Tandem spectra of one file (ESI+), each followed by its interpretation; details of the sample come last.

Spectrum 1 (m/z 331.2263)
105.068/407 (C8H9+); 107.084/434 (C8H11+); 131.085/557 (C10H11+); 145.101/713 (C11H13+); 147.116/627 (C11H15+); 157.101/551 (C12H13+); 159.117/999 (C12H15+); 171.116/574 (C13H15+); 279.209/447; 297.222/752
Call: Composition C21H31O3+; not identified further. (p = 0.98). RT 4.7 min.
Ranked candidates: 8% CC12CCC(O)CC1=CCC1C2CCC2(C)C1CCC21OCC1=O as [M+H]+ | 5% 16,17-Epoxypregnenolone, CC(=O)C12OC1CC1C3CC=C4CC(O)CCC4(C)C3CCC12C as [M+H]+ | 4% CC(=O)C1(OO)CCC2C3CC=C4CC(O)CCC4(C)C3CCC21C as [M+H-H2O]+ | 83% something else

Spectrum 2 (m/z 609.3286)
343.164/155 (C19H23N2O4+); 344.173/317 (C22H22N3O+); 359.161/214; 466.233/241; 467.239/145 (C28H35O6+); 468.249/999; 469.254/271; 591.318/96 (C33H43N4O6+); 593.334/667; 594.338/174
Call: C33H45N4O7+; most likely C33H44N4O7 as [M+H]+. No structure assigned. Likely class: Tetrapyrroles and derivatives. (p = 0.94). RT 4.7 min.
Ranked candidates for C33H44N4O7 [M+H]+: 15% C=CC1=C(C)C(Cc2[nH]c(Cc3[nH]c(CC4NC(=O)C(C)C4CCO)c(C)c3CCC(=O)O)c(CCC(=O)O)c2C)NC1=O | 3% C=CC1=C(C)C(C(O)C2NC(=Cc3[nH]c(CC4NC(=O)C(C)C4CC)c(C)c3CCC(=O)O)C(CCC(=O)O)=C2C)NC1=O (in silico) | 82% something else

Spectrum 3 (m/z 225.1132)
91.053/435 (C7H7+); 105.070/198 (C8H9+); 119.085/999 (C9H11+); 120.083/132; 121.100/381 (C9H13+); 126.055/163; 133.101/293 (C10H13+); 137.096/585 (C9H13O+); 161.095/185 (C11H13O+); 163.112/144
Call: Composition C12H17O4+; not identified further. (p = 1.00). RT 4.0 min.

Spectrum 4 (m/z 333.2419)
107.085/312 (C8H11+); 131.085/229 (C10H11+); 133.100/231 (C10H13+); 135.116/265 (C10H15+); 145.101/377 (C11H13+); 147.116/374 (C11H15+); 159.116/318 (C12H15+); 161.132/277; 297.220/293 (C21H29O+); 333.241/999 (precursor)
Call: [M+H]+ of C21H32O3. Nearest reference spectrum Alfaxalone, C12(C)CC(=O)C3C(CCC4CC(O)CCC43C)C1CCC2C(C)=O; the fit is partial, so an isomer is as likely. Class: Lipids and lipid-like molecules / Steroids and steroid derivatives. RT 5.2 min.

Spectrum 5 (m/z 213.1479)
79.054/176 (C6H7+); 91.055/94 (C7H7+); 93.070/414 (C7H9+); 97.061/64; 105.045/86; 105.068/76; 107.084/300 (C8H11+); 133.099/153; 135.117/999 (C10H15+); 136.117/60
Call: Composition C12H21O3+; not identified further. (p = 1.00). RT 4.0 min.
Ranked candidates for C12H20O3 [M+H]+: 19% Dihydrojasmonic Acid, CCCCCC1C(=O)CCC1CC(=O)O | 81% something else

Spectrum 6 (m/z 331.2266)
107.085/676 (C8H11+); 131.085/644 (C10H11+); 133.100/803 (C10H13+); 145.101/999 (C11H13+); 147.116/881 (C11H15+); 157.101/606 (C12H13+); 159.117/987 (C12H15+); 171.116/703 (C13H15+); 185.132/622 (C14H17+); 253.194/638 (C19H25+)
Call: Composition C21H31O3+; not identified further. (p = 1.00). RT 5.1 min.

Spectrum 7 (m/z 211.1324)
93.070/230 (C7H9+); 95.085/274 (C7H11+); 105.069/220 (C8H9+); 107.085/446 (C8H11+); 119.084/334 (C9H11+); 121.101/227 (C9H13+); 123.043/292 (C7H7O2+); 133.100/999 (C10H13+); 135.115/568; 151.110/226 (C10H15O+)
Call: Composition C12H19O3+; not identified further. (p = 1.00). RT 4.1 min.
Ranked candidates for C12H18O3 [M+H]+: 18% Jasmonic acid, CCC=CCC1C(=O)CCC1CC(=O)O | 82% something else

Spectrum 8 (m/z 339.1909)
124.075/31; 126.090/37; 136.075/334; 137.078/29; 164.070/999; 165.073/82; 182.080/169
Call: Not annotated. RT 4.5 min.

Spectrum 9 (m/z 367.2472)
119.085/360 (C9H11+); 131.085/364 (C10H11+); 133.101/323 (C10H13+); 145.101/999 (C11H13+); 147.116/378 (C11H15+); 159.116/350 (C12H15+); 163.111/474 (C11H15O+); 271.206/401 (C19H27O+); 273.185/529 (C18H25O2+); 313.216/408 (C21H29O2+)
Call: C21H35O5+; most likely C21H34O5 as [M+H]+. No structure assigned. Likely class: Steroids and steroid derivatives. (p = 0.99). RT 4.8 min.
Ranked candidates for C21H34O5 [M+H]+: 28% CC12CCC(O)CC1CCC1C2C(O)CC2(C)C1CCC2(O)C(=O)CO | 4% CC(=O)C1C(O)CC2C3CC(O)C4(O)CC(O)CCC4(C)C3CCC21C | 3% CC(=O)C1(O)C(O)CC2C3CC(O)C4CC(O)CCC4(C)C3CCC21C (in silico) | 65% something else

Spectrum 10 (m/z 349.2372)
133.100/604 (C10H13+); 145.101/738 (C11H13+); 147.116/734 (C11H15+); 159.116/619 (C12H15+); 171.115/461 (C13H15+); 173.131/579 (C13H17+); 253.194/483 (C19H25+); 271.206/766 (C19H27O+); 289.215/999 (C19H29O2+); 313.216/744 (C21H29O2+)
Call: Composition C21H33O4+; not identified further. Likely class: Steroids and steroid derivatives. (p = 1.00). RT 5.1 min.

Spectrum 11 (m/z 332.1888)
81.070/304 (C6H9+); 95.085/335 (C7H11+); 131.085/350 (C10H11+); 135.080/363 (C9H11O+); 149.132/603 (C11H17+); 159.117/418 (C12H15+); 173.132/999 (C13H17+); 191.142/534 (C13H19O+); 201.127/561 (C14H17O+); 219.137/619 (C14H19O2+)
Call: Composition C16H30NO4S+; not identified further. (p = 0.90). RT 4.8 min.

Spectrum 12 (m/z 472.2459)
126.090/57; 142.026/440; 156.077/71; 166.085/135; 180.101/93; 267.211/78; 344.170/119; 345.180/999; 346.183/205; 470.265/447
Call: Unassigned. RT 4.7 min.

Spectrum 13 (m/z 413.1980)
145.099/153; 147.116/177 (C11H15+); 159.116/142 (C12H15+); 267.208/153 (C20H27+); 285.221/244; 297.220/256; 315.232/901 (C21H31O2+); 316.235/214; 333.244/167; 413.199/999 (precursor)
Call: Level 3: related to the [M+H-2H2O]+ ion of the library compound, CC(CCCC(C)(O)COS(=O)(=O)O)C1CCC2C3C(O)CC4CC(O)CCC4(C)C3CC(O)C12C, with -C6H12 (-84.0939 Da). That gives C21H33O6S+. Treat the relationship as a lead only. RT 4.2 min.

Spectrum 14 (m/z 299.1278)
107.048/999 (C7H7O+); 133.065/696 (C9H9O+); 145.064/709 (C10H9O+); 159.079/196 (C11H11O+); 161.059/611 (C10H9O2+); 179.070/530 (C10H11O3+); 187.075/200 (C12H11O2+); 239.107/315 (C16H15O2+); 263.106/540 (C18H15O2+); 281.115/194 (C18H17O3+)
Call: Composition C18H19O4+; not identified further. (p = 1.00). RT 4.4 min.

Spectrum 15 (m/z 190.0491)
89.038/122 (C7H5+); 91.053/21; 116.049/774 (C8H6N+); 117.052/64; 134.060/21; 144.044/999 (C9H6NO+); 145.048/67; 162.054/887 (C9H8NO2+); 163.058/72
Call: [M+H]+, C10H7NO3, O=C(O)c1cc(=O)c2ccccc2[nH]1, Kynurenic acid [level 2]. (Quinolines and derivatives). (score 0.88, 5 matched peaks). RT 4.4 min.

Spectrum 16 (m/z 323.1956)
95.085/90 (C7H11+); 108.080/766 (C7H10N+); 124.074/109; 138.091/265 (C8H12NO+); 156.102/154 (C8H14NO2+); 166.085/291 (C9H12NO2+); 168.102/565 (C9H14NO2+); 180.101/999 (C10H14NO2+); 245.163/219 (C15H21N2O+); 247.143/107 (C14H19N2O2+)
Call: Tentative composition C17H27N2O4+. (p = 0.64). RT 4.5 min.

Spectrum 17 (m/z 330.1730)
105.069/703 (C8H9+); 131.084/547 (C10H11+); 133.064/493 (C9H9O+); 133.101/591 (C10H13+); 145.101/535 (C11H13+); 147.116/922 (C11H15+); 157.100/726 (C12H13+); 171.116/999 (C13H15+); 175.113/564; 189.127/529 (C13H17O+)
Call: Composition C16H28NO4S+; not identified further. (p = 0.92). RT 4.7 min.

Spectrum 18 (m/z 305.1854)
95.085/93 (C7H11+); 108.080/182 (C7H10N+); 120.080/91 (C8H10N+); 121.088/87; 124.075/167 (C7H10NO+); 138.091/218 (C8H12NO+); 166.085/141 (C9H12NO2+); 180.101/999 (C10H14NO2+); 181.105/96; 245.164/171 (C15H21N2O+)
Call: Composition C17H25N2O3+; not identified further. (p = 0.98). RT 4.5 min.

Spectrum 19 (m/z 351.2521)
107.084/442 (C8H11+); 119.085/486 (C9H11+); 133.100/501 (C10H13+); 145.101/649 (C11H13+); 147.116/654 (C11H15+); 159.117/609 (C12H15+); 161.132/579 (C12H17+); 173.131/448 (C13H17+); 297.221/999 (C21H29O+); 315.230/516 (C21H31O2+)
Call: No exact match. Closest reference: cholic acid, CC(CCC(=O)O)C1CCC2C3C(O)CC4CC(O)CCC4(C)C3CC(O)C12C ([M+H]+ 409.2949), shifted by -58.0419 (-C3H6O). Formula C21H34O4, [M+H]+. The scaffold is a hypothesis. RT 5.1 min.

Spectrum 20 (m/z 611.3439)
301.154/93 (C17H21N2O3+); 343.165/160 (C19H23N2O4+); 344.172/321; 359.159/156 (C19H23N2O5+); 466.234/143; 468.249/999; 469.252/317; 593.333/612 (C33H45N4O6+); 594.337/223; 611.341/74 (precursor)
Call: C33H47N4O7+; most likely C33H46N4O7 as [M+H]+. No structure assigned. Likely class: Tetrapyrroles and derivatives. (p = 0.98). RT 4.8 min.
Ranked candidates for C33H46N4O7 [M+H]+: 6% CCC1C(C=C2NC(Cc3[nH]c(CC4NC(=O)C(C(C)O)=C4C)c(C)c3CCC(=O)O)=C(CCC(=O)O)C2C)NC(=O)C1C | 6% CC=C1C(O)NC(Cc2[nH]c(C=c3[nH]c(=C(O)C4NC(=O)C(C)C4CC)c(C)c3CCC(=O)O)c(CCC(=O)O)c2C)C1C | 88% something else

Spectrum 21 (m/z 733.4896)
271.204/217 (C19H27O+); 287.200/147 (C19H27O2+); 289.216/576 (C19H29O2+); 290.218/125; 295.205/194 (C21H27O+); 313.216/653 (C21H29O2+); 314.219/178; 331.226/999 (C21H31O3+); 332.230/232; 349.236/469 (C21H33O4+)
Call: Composition C42H69O10+; not identified further. (p = 0.96). RT 5.2 min.

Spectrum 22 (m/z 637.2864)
166.085/203 (C9H12NO2+); 311.138/497 (C18H19N2O3+); 312.144/190; 313.153/163 (C18H21N2O3+); 337.117/204 (C19H17N2O4+); 339.134/221 (C19H19N2O4+); 452.219/999; 453.221/327; 478.197/316; 619.275/284 (C33H39N4O8+)
Call: C33H41N4O9+; most likely C33H40N4O9 as [M+H]+. No structure assigned. (p = 0.94). RT 4.3 min.
Ranked candidates for C33H40N4O9 [M+H]+: 6% CC1=C(CCC(=O)O)C(=Cc2[nH]c(CC3NC(=O)C(C(O)CO)=C3C)c(C)c2CCC(=O)O)N=C1C=C1NC(=O)C(C)=C1CCO (in silico) | 4% Cc1c(C=O)[nH]c(Cc2[nH]c3c(c2C)C(=O)C(C(=O)O)C3c2[nH]c(CC3NC(=O)C(CO)C3C)c(C)c2CCC(=O)O)c1CCO (in silico) | 90% something else

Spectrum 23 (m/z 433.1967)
166.085/538 (C9H12NO2+); 180.100/173; 206.081/210 (C11H12NO3+); 220.096/333 (C12H14NO3+); 248.090/221 (C13H14NO4+); 266.102/999 (C13H16NO5+); 267.104/171; 290.103/188; 388.177/206; 433.196/230 (precursor)
Call: Composition C22H29N2O7+; not identified further. (p = 0.98). RT 5.1 min.

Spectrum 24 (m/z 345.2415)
121.101/517 (C9H13+); 131.083/390; 145.101/484 (C11H13+); 147.114/531; 159.117/999 (C12H15+); 161.132/392 (C12H17+); 173.131/347 (C13H17+); 253.195/943 (C19H25+); 254.201/351 (C19H26+•); 327.232/655 (C22H31O2+)
Call: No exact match. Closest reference: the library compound, COC(=O)C1(C)CCCC2(C)C3CCC4CC3(CCC12)CC4C(=O)O ([M+H-H2O]+ 331.2268), shifted by +14.0157 (+CH2). Ion formula C22H33O3+. Treat the relationship as a lead only. RT 5.1 min.

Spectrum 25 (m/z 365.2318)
119.085/160 (C9H11+); 121.099/280; 131.084/167 (C10H11+); 133.101/153 (C10H13+); 143.086/181 (C11H11+); 145.101/207 (C11H13+); 147.117/178 (C11H15+); 159.118/193; 347.222/999 (C21H31O4+); 365.231/675 (precursor)
Call: C21H33O5+; most likely C21H32O5 as [M+H]+. No structure assigned. (p = 0.82). RT 5.3 min.
Ranked candidates for C21H32O5 [M+H]+: 41% Tetrahydrocortisone, CC12CCC(O)CC1CCC1C2C(=O)CC2(C)C1CCC2(O)C(=O)CO | 3% Tetrahydroaldosterone, CC12CCC(O)CC1CCC1C2C2CC3(C(O)O2)C(C(=O)CO)CCC13 | 56% something else

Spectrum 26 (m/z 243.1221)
91.053/134 (C7H7+); 117.070/110 (C9H9+); 119.085/999 (C9H11+); 121.099/87; 133.100/226 (C10H13+); 137.096/439 (C9H13O+); 161.095/219 (C11H13O+); 163.110/117 (C11H15O+); 165.090/83 (C10H13O2+); 179.106/153 (C11H15O2+)
Call: C12H19O5+; most likely C12H18O5 as [M+H]+. No structure assigned. (p = 0.96). RT 4.1 min.

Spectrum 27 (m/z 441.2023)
117.033/44 (C8H5O+); 145.028/329 (C9H5O2+); 146.032/31; 149.058/32 (C9H9O2+); 177.054/999 (C10H9O3+ feruloyl acylium); 178.058/109; 248.127/21 (C14H18NO3+); 265.154/95 (C14H21N2O3+)
Call: Level 2: Diferuloyl putrescine | C24H28N2O6 | [M+H]+ | COc1cc(C=CC(=O)NCCCCNC(=O)C=Cc2ccc(O)c(OC)c2)ccc1O. Compound class: Benzenoids / Phenols. RT 4.8 min.

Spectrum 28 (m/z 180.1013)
91.054/153 (C7H7+); 92.052/51; 106.065/129 (C7H8N+); 107.069/117; 120.081/999 (C8H10N+); 121.087/993 (C8H11N+•); 122.090/59; 134.097/97 (C9H12N+); 162.094/88; 180.101/253 (precursor)
Call: Composition C10H14NO2+; not identified further. Likely class: Pyridines and derivatives. (p = 1.00). RT 5.0 min.

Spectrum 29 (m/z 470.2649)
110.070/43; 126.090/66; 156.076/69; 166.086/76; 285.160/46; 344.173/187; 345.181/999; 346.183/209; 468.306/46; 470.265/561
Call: No confident match or formula. RT 4.7 min.

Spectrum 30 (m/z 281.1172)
79.054/72 (C6H7+); 95.085/72 (C7H11+); 105.070/108 (C8H9+); 107.050/76; 133.064/999 (C9H9O+); 134.067/114; 149.059/55 (C9H9O2+); 235.107/58; 245.097/90; 263.106/136 (C18H15O2+)
Call: Composition C18H17O3+; not identified further. Likely class: Furanoid lignans. (p = 0.98). RT 5.3 min.
Ranked candidates for C18H18O4 [M+H-H2O]+: 30% Enterolactone, O=C1OCC(Cc2cccc(O)c2)C1Cc1cccc(O)c1 | 70% something else

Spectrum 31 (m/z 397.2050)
147.117/186 (C11H15+); 149.131/155 (C11H17+); 161.132/238 (C12H17+); 175.146/160; 281.225/267; 299.236/999 (C21H31O+); 300.241/166; 317.247/242 (C21H33O2+); 395.235/159; 397.203/596 (precursor)
Call: C21H33O5S+; most likely C21H32O5S as [M+H]+. No structure assigned. Likely class: Steroids and steroid derivatives. (p = 0.83). RT 5.1 min.
Ranked candidates for C21H32O5S [M+H]+: 9% CC(=O)C1=CCC2C3CCC4CC(OS(=O)(=O)O)CCC4(C)C3CCC12C (in silico) | 3% CC(=O)C1CCC2C3CC=C4CCCC(OS(=O)(=O)O)C4(C)C3CCC12C | 88% something else

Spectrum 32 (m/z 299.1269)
105.069/84 (C8H9+); 107.049/999 (C7H7O+); 108.052/62; 121.064/73 (C8H9O+); 133.064/715 (C9H9O+); 134.067/72; 145.064/301 (C10H9O+); 159.081/85 (C11H11O+); 245.094/91 (C18H13O+); 263.105/51 (C18H15O2+)
Call: Formula C18H18O4, ion [M+H]+. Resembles Enterolactone (O=C1OCC(Cc2cccc(O)c2)C1Cc1cccc(O)c1) but not peak for peak; possibly an isomer. (Lignans, neolignans and related compounds > Furanoid lignans). RT 5.3 min.

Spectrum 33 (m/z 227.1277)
107.084/152 (C8H11+); 119.085/193 (C9H11+); 121.100/999 (C9H13+); 126.055/128; 131.085/180 (C10H11+); 135.115/253 (C10H15+); 145.101/327 (C11H13+); 149.096/171 (C10H13O+); 157.060/133; 163.111/456 (C11H15O+)
Call: C12H19O4+; most likely C12H18O4 as [M+H]+. No structure assigned. (p = 0.91). RT 4.0 min.
Ranked candidates for C12H18O4 [M+H]+: 16% 12-hydroxyjasmonic acid, O=C(O)CC1CCC(=O)C1CC=CCCO | 10% 5-[4-(5-oxooxolan-2-yl)butyl]oxolan-2-one, O=C1CCC(CCCCC2CCC(=O)O2)O1 | 3% 3-(2-oxo-1-oxaspiro[4.5]decan-4-yl)propanoic acid, O=C(O)CCC1CC(=O)OC12CCCCC2 | 71% something else

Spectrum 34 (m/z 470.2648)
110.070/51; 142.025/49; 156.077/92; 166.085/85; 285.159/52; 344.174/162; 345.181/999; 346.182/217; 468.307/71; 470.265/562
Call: No confident match or formula. RT 4.7 min.

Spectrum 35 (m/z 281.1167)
107.048/999 (C7H7O+); 133.064/210 (C9H9O+); 145.065/361 (C10H9O+); 161.059/947 (C10H9O2+); 162.061/140; 187.075/165 (C12H11O2+); 239.107/158 (C16H15O2+); 263.107/190 (C18H15O2+); 264.110/82; 281.116/294 (precursor)
Call: Composition C18H17O3+; not identified further. (p = 1.00). RT 4.4 min.

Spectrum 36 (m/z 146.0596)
75.023/21; 77.040/26; 105.044/68; 128.049/999 (C9H6N+); 129.046/260; 130.043/35; 146.059/530 (precursor)
Call: Composition C9H8NO+; not identified further. Likely class: Isoquinolines and derivatives. (p = 1.00). RT 4.0 min.

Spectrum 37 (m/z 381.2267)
145.100/999 (C11H13+); 199.147/875 (C15H19+); 239.178/817 (C18H23+); 257.189/433 (C18H25O+); 281.189/787 (C20H25O+); 285.183/395 (C19H25O2+); 299.200/672 (C20H27O2+); 317.212/534 (C20H29O3+); 327.195/455 (C21H27O3+); 345.205/645 (C21H29O4+)
Call: Composition C21H33O6+; not identified further. (p = 0.99). RT 4.1 min.

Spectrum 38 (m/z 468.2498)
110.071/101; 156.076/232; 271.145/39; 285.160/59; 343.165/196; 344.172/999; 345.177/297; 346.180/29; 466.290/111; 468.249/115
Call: Unassigned. RT 4.6 min.

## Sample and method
Source: Rattus norvegicus
MS platform: impact
Sample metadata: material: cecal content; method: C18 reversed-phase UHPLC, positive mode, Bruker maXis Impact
Tags: GNPS, Metabolomics
